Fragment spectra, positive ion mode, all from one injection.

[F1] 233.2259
55.054 [56.9] C4H7+; 67.053 [61.7] C5H7+; 69.071 [29.3]; 77.037 [30.1]
79.055 [77.7] C6H7+; 81.070 [100.0] C6H9+; 84.960 [27.1]; 91.053 [54.5]
92.062 [30.7] C7H8+•; 95.086 [36.7] C7H11+
ID: The ion is C17H29+. (p = 0.91). Retention 67 s.

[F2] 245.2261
55.055 [54.5] C4H7+; 81.069 [89.7] C6H9+; 93.069 [100.0] C7H9+; 105.069 [89.7] C8H9+
107.062 [49.3]; 107.085 [53.5] C8H11+; 119.085 [92.6] C9H11+; 131.083 [55.9]
133.102 [70.6] C10H13+; 135.068 [53.8]
ID: The ion is C18H29+. (p = 0.98). Retention 68 s.

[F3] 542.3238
60.081 [9.2] C3H10N+; 62.961 [5.6]; 81.071 [19.8] C6H9+; 86.096 [100.0] C5H12N+
98.984 [6.8] H4O4P+; 104.106 [10.1] C5H14NO+; 109.099 [5.4]; 124.999 [72.8] C2H6O4P+
166.061 [6.2]; 184.073 [42.3] C5H15NO4P+
ID: Fragments are those of a lysophosphatidylcholine. Mass fits LPC 20:5, C28H48NO7P, as [M+H]+. Retention 71 s.

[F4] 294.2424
56.050 [100.0] C3H6N+; 56.966 [30.8]; 59.050 [30.3] C3H7O+; 67.054 [97.3] C5H7+
68.981 [20.1]; 74.060 [43.8] C3H8NO+; 77.037 [16.4]; 121.102 [14.9]
169.100 [24.9]; 184.035 [23.3]
ID: The ion is C18H32NO2+. (p = 0.90). Retention 72 s.

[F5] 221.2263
51.022 [14.2] C4H3+; 53.039 [70.5] C4H5+; 54.041 [14.6]; 55.054 [64.8] C4H7+
65.039 [25.7] C5H5+; 67.054 [73.5] C5H7+; 77.039 [22.0]; 79.054 [100.0] C6H7+
81.070 [52.1] C6H9+; 95.085 [13.4] C7H11+
ID: The ion is C16H29+. (p = 0.95). Retention 74 s.

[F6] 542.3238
71.072 [8.3]; 81.068 [9.7]; 86.096 [8.4] C5H12N+; 104.106 [34.4]
184.073 [100.0] C5H15NO4P+; 185.078 [14.6]; 303.173 [9.0] C15H28O4P+; 357.141 [6.1]
524.309 [7.4]; 542.324 [55.5] C28H49NO7P+ precursor
ID: lysophosphatidylcholine; LPC 20:5; C28H48NO7P; [M+H]+. Retention 77 s.

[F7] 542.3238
60.081 [38.3] C3H10N+; 86.095 [48.2]; 104.106 [43.9]; 105.111 [11.6]
109.064 [13.4] C7H9O+; 125.000 [27.9] C2H6O4P+; 132.088 [11.5]; 145.102 [12.5] C11H13+
184.073 [100.0] C5H15NO4P+; 320.162 [16.3] C14H27NO5P+
ID: Lipid: LPC 20:5 (C28H48NO7P, [M+H]+). Retention 77 s.

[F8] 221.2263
50.014 [10.2]; 53.039 [88.4] C4H5+; 55.054 [100.0] C4H7+; 65.038 [46.0] C5H5+
67.054 [44.8] C5H7+; 77.038 [56.0]; 79.054 [72.0] C6H7+; 81.070 [53.8] C6H9+
82.073 [10.9]; 91.053 [12.1]
ID: The ion is C16H29+. (p = 0.95). Retention 78 s.

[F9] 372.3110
55.933 [2.4]; 57.034 [19.8] C3H5O+; 57.070 [15.7] C4H9+; 58.065 [10.3] C3H8N+
60.081 [5.7] C3H10N+; 81.069 [3.3]; 84.080 [4.3]; 85.028 [100.0] C4H5O2+
86.032 [5.8]; 129.078 [2.6]
ID: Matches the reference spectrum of CAR 14:0: C21H41NO4, ion [M+H]+. Branching and the place of the chain on the backbone are not determined. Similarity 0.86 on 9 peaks. Retention 78 s.

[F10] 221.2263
53.039 [17.8] C4H5+; 55.054 [25.4] C4H7+; 65.039 [6.9] C5H5+; 67.054 [41.6] C5H7+
69.070 [11.5] C5H9+; 79.054 [53.1] C6H7+; 81.070 [100.0] C6H9+; 82.073 [7.2]
93.070 [8.4] C7H9+; 95.085 [6.7] C7H11+
ID: The ion is C16H29+. (p = 0.99). Retention 79 s.

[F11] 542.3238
81.069 [12.3] C6H9+; 104.106 [54.4]; 143.082 [7.7]; 165.163 [12.4]
184.073 [100.0] C5H15NO4P+; 211.088 [8.3]; 233.037 [7.6] C12H10O3P+; 258.112 [8.3] C15H16NO3+
524.314 [19.7] C28H47NO6P+; 542.323 [34.8] C28H49NO7P+ precursor
ID: Fragments are those of a lysophosphatidylcholine. Mass fits LPC 20:5, C28H48NO7P, as [M+H]+. The chain is known only by its carbons and double bonds. Retention 79 s.

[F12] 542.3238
60.081 [15.1] C3H10N+; 67.055 [15.9] C5H7+; 86.096 [56.6] C5H12N+; 104.107 [91.6] C5H14NO+
109.103 [10.6]; 125.000 [14.1] C2H6O4P+; 181.025 [12.3] C5H10O5P+; 184.073 [100.0] C5H15NO4P+
363.824 [5.1]; 503.157 [4.8]
ID: lysophosphatidylcholine; LPC 20:5; C28H48NO7P; [M+H]+. Double-bond position and branching are not determined. Retention 79 s.

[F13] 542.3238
60.081 [30.5] C3H10N+; 79.054 [24.8] C6H7+; 81.069 [22.1] C6H9+; 86.096 [100.0] C5H12N+
98.983 [17.1] H4O4P+; 104.106 [53.2]; 105.111 [16.9]; 124.998 [88.0]
126.001 [21.8]; 184.073 [53.5] C5H15NO4P+
ID: Level 3: LPC 20:5 | C28H48NO7P | [M+H]+. Retention 79 s.

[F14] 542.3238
86.097 [14.2] C5H12N+; 104.106 [48.6]; 108.089 [17.7]; 121.100 [25.8]
184.073 [100.0] C5H15NO4P+; 185.077 [11.1]; 300.191 [12.1]; 499.770 [10.1]
525.322 [12.8] C28H48NO6P+•; 542.326 [38.3] C28H49NO7P+ precursor
ID: lysophosphatidylcholine; LPC 20:5; C28H48NO7P; [M+H]+. Double-bond position and branching are not determined. Retention 80 s.

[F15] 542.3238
60.082 [15.3]; 73.028 [22.1] C3H5O2+; 81.069 [24.7]; 86.096 [66.5] C5H12N+
104.106 [72.3]; 121.100 [14.1]; 166.061 [13.4]; 184.073 [100.0] C5H15NO4P+
229.128 [14.6]; 292.120 [14.3]
ID: LPC 20:5, C28H48NO7P, [M+H]+; lysophosphatidylcholine by its class-specific fragments. Retention 80 s.

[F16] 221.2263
53.039 [9.9] C4H5+; 55.054 [17.9] C4H7+; 56.057 [7.5]; 67.054 [46.8] C5H7+
77.038 [11.3]; 79.054 [54.3] C6H7+; 81.070 [100.0] C6H9+; 82.073 [22.2]
93.071 [5.2]; 95.085 [19.6] C7H11+
ID: The ion is C16H29+. (p = 0.99). Retention 81 s.

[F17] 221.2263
53.038 [100.0] C4H5+; 54.043 [18.2]; 55.054 [52.8] C4H7+; 65.038 [24.3] C5H5+
66.046 [44.8]; 67.055 [30.7] C5H7+; 77.038 [46.4]; 79.054 [80.4] C6H7+
80.056 [10.1]; 81.069 [26.5]
ID: The ion is C16H29+. (p = 0.95). Retention 81 s.

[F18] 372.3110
51.939 [7.2]; 57.034 [20.8] C3H5O+; 57.072 [6.2]; 60.079 [4.6]
81.069 [11.3] C6H9+; 85.028 [100.0] C4H5O2+; 86.031 [5.6]; 91.054 [5.2] C7H7+
106.065 [4.7] C7H8N+; 289.171 [7.0]
ID: The ion is C21H42NO4+. Likely class: Fatty Acyls. (p = 1.00). Retention 81 s.

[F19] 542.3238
71.073 [15.8]; 86.096 [14.6] C5H12N+; 104.106 [66.4] C5H14NO+; 105.108 [18.1]
184.072 [100.0] C5H15NO4P+; 185.077 [16.4]; 297.945 [25.0]; 354.175 [15.0]
524.319 [20.7]; 542.327 [39.2] C28H49NO7P+ precursor
ID: Lipid: LPC 20:5 (C28H48NO7P, [M+H]+). Retention 81 s.

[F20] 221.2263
55.054 [5.9] C4H7+; 67.054 [30.9] C5H7+; 68.056 [3.5]; 69.068 [5.0]
79.053 [10.0] C6H7+; 81.069 [100.0] C6H9+; 82.072 [5.0]; 95.085 [52.3] C7H11+
109.101 [10.7] C8H13+; 151.084 [4.3]
ID: The ion is C16H29+. (p = 1.00). Retention 82 s.

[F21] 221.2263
53.039 [100.0] C4H5+; 54.041 [17.8]; 55.056 [51.8]; 56.058 [65.2]
66.046 [73.8]; 67.054 [46.6] C5H7+; 77.038 [53.9]; 78.043 [11.1]
79.054 [43.7] C6H7+; 81.069 [88.6] C6H9+
ID: The ion is C16H29+. (p = 0.95). Retention 82 s.

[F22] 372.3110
54.046 [9.3]; 55.056 [9.8]; 57.071 [21.5] C4H9+; 60.081 [9.6] C3H10N+
67.054 [8.0]; 81.070 [11.0] C6H9+; 82.073 [7.3]; 85.028 [100.0] C4H5O2+
166.078 [7.1]; 185.130 [8.3]
ID: Level 3: C21H41NO4 | [M+H]+ | CAR 14:0 or isomer. The spectrum gives chain length, not branching or attachment site. Compound class: acylcarnitine. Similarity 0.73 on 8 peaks. Retention 82 s.

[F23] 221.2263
53.039 [16.1] C4H5+; 55.054 [52.4] C4H7+; 67.054 [100.0] C5H7+; 79.054 [61.4] C6H7+
81.069 [67.4] C6H9+; 82.073 [9.8]; 93.069 [11.0] C7H9+; 105.068 [11.7]
152.908 [12.5]; 153.053 [13.2]
ID: The ion is C16H29+. (p = 0.99). Retention 83 s.

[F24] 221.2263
53.037 [49.3]; 55.053 [52.7]; 65.038 [85.4] C5H5+; 66.046 [50.0]
67.055 [90.6] C5H7+; 77.038 [52.9]; 79.055 [97.2] C6H7+; 80.058 [54.5]
81.069 [100.0] C6H9+; 91.054 [63.9]
ID: The ion is C16H29+. (p = 0.99). Retention 83 s.

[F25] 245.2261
56.049 [31.6]; 67.055 [42.4] C5H7+; 77.037 [97.2]; 79.054 [51.1] C6H7+
91.054 [100.0] C7H7+; 95.060 [31.3]; 105.070 [97.0] C8H9+; 107.078 [38.4]
117.068 [41.5]; 145.099 [32.1]
ID: The ion is C18H29+. (p = 0.95). Retention 84 s.

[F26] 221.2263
55.055 [8.1] C4H7+; 57.070 [8.0] C4H9+; 67.054 [20.6] C5H7+; 81.069 [100.0] C6H9+
82.073 [14.8]; 83.084 [11.8]; 84.960 [8.1]; 95.085 [55.4] C7H11+
109.101 [18.9] C8H13+; 146.108 [7.3]
ID: The ion is C16H29+. (p = 1.00). Retention 86 s.

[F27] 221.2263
53.038 [85.5] C4H5+; 55.055 [78.8] C4H7+; 56.963 [21.8]; 60.079 [21.1]
67.054 [30.7] C5H7+; 72.936 [20.3]; 79.054 [88.6] C6H7+; 81.069 [100.0] C6H9+
95.086 [32.3] C7H11+; 117.055 [20.2]
ID: The ion is C16H29+. (p = 0.99). Retention 86 s.

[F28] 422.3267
68.056 [27.2]; 79.054 [20.8] C6H7+; 85.028 [100.0] C4H5O2+; 89.058 [26.8]
93.070 [26.7] C7H9+; 95.085 [34.9] C7H11+; 126.130 [17.9]; 243.171 [17.0]
274.952 [25.4]; 327.832 [20.7]
ID: The ion is C25H44NO4+. Likely class: Fatty Acyls. (p = 0.99). Retention 86 s.

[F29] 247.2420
55.055 [30.1] C4H7+; 79.054 [56.7] C6H7+; 81.069 [56.5] C6H9+; 93.069 [44.3] C7H9+
95.085 [56.8] C7H11+; 107.085 [61.3] C8H11+; 109.101 [38.8] C8H13+; 121.101 [76.1] C9H13+
135.117 [100.0] C10H15+; 149.131 [81.5]
ID: The ion is C18H31+. (p = 1.00). Retention 87 s.

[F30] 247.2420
53.038 [15.7] C4H5+; 55.054 [60.3] C4H7+; 57.070 [15.7] C4H9+; 67.030 [14.5]
67.054 [85.5] C5H7+; 77.038 [100.0] C6H5+; 78.043 [15.5]; 79.054 [74.5] C6H7+
81.069 [34.2]; 91.054 [65.9] C7H7+
ID: The ion is C18H31+. (p = 0.98). Retention 87 s.

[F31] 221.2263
55.055 [18.9] C4H7+; 67.054 [52.8] C5H7+; 79.054 [71.2] C6H7+; 81.043 [8.0]
81.069 [100.0] C6H9+; 95.085 [34.2] C7H11+; 118.041 [9.9]; 125.094 [16.3]
167.992 [12.4]; 178.074 [15.6]
ID: The ion is C16H29+. (p = 0.99). Retention 87 s.

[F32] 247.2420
51.024 [11.5] C4H3+; 53.038 [37.9] C4H5+; 55.055 [66.9] C4H7+; 65.038 [22.8] C5H5+
67.054 [43.9] C5H7+; 77.038 [100.0] C6H5+; 79.054 [79.2] C6H7+; 81.069 [36.6] C6H9+
91.054 [52.6] C7H7+; 105.070 [14.6] C8H9+
ID: The ion is C18H31+. (p = 0.98). Retention 89 s.

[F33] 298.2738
56.049 [78.3] C3H6N+; 57.069 [50.9] C4H9+; 58.066 [38.0] C3H8N+; 67.054 [100.0] C5H7+
74.060 [90.2] C3H8NO+; 79.055 [56.5] C6H7+; 91.054 [54.7] C7H7+; 115.052 [40.5]
126.078 [32.1]; 145.098 [40.3]
ID: The ion is C18H36NO2+. (p = 0.99). Retention 92 s.

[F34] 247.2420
67.054 [85.3] C5H7+; 69.069 [28.1] C5H9+; 79.054 [30.2] C6H7+; 81.070 [81.3] C6H9+
83.086 [34.6] C6H11+; 93.069 [100.0] C7H9+; 95.085 [42.5] C7H11+; 107.085 [58.8] C8H11+
135.116 [69.2] C10H15+; 149.132 [26.1] C11H17+
ID: The ion is C18H31+. (p = 1.00). Retention 95 s.

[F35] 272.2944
55.054 [14.4] C4H7+; 69.070 [40.2] C5H9+; 83.086 [36.1] C6H11+; 88.074 [12.0]
97.101 [36.9] C7H13+; 167.141 [13.2]; 199.145 [8.3]; 254.284 [100.0] C17H36N+
255.285 [38.2]; 256.259 [13.1]
ID: C17H38NO+; most likely C17H37NO as [M+H]+. No structure assigned. (p = 0.96). Retention 96 s.

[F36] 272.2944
55.054 [100.0] C4H7+; 57.069 [17.8] C4H9+; 69.071 [23.2] C5H9+; 70.956 [10.9]
82.067 [6.1]; 83.086 [16.1] C6H11+; 84.960 [5.0]; 91.054 [9.7]
167.083 [7.9]; 184.086 [4.3]
ID: The ion is C17H38NO+. (p = 0.99). Retention 97 s.

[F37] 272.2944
55.054 [100.0] C4H7+; 57.070 [51.8] C4H9+; 58.072 [18.9]; 69.069 [15.5]
70.070 [8.0]; 83.086 [18.5] C6H11+; 96.054 [18.0]; 109.069 [5.3]
111.076 [12.6]; 214.133 [7.9]
ID: The ion is C17H38NO+. (p = 0.99). Retention 97 s.

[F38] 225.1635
67.054 [95.1] C5H7+; 91.054 [100.0] C7H7+; 103.055 [57.0] C8H7+; 115.054 [63.3] C9H7+
127.052 [74.2]; 129.069 [55.9] C10H9+; 141.070 [69.2] C11H9+; 155.086 [67.5] C12H11+
167.085 [58.1] C13H11+; 183.116 [58.5] C14H15+
ID: The ion is C17H21+. (p = 0.99). Retention 101 s.

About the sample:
Organism: Tunicata
Acquired on: 6545 Q-TOF LC/MS
Preparation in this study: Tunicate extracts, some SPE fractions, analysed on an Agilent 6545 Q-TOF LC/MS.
Material: tunicate
Method: Agilent 6545 Q-TOF LC/MS
Study: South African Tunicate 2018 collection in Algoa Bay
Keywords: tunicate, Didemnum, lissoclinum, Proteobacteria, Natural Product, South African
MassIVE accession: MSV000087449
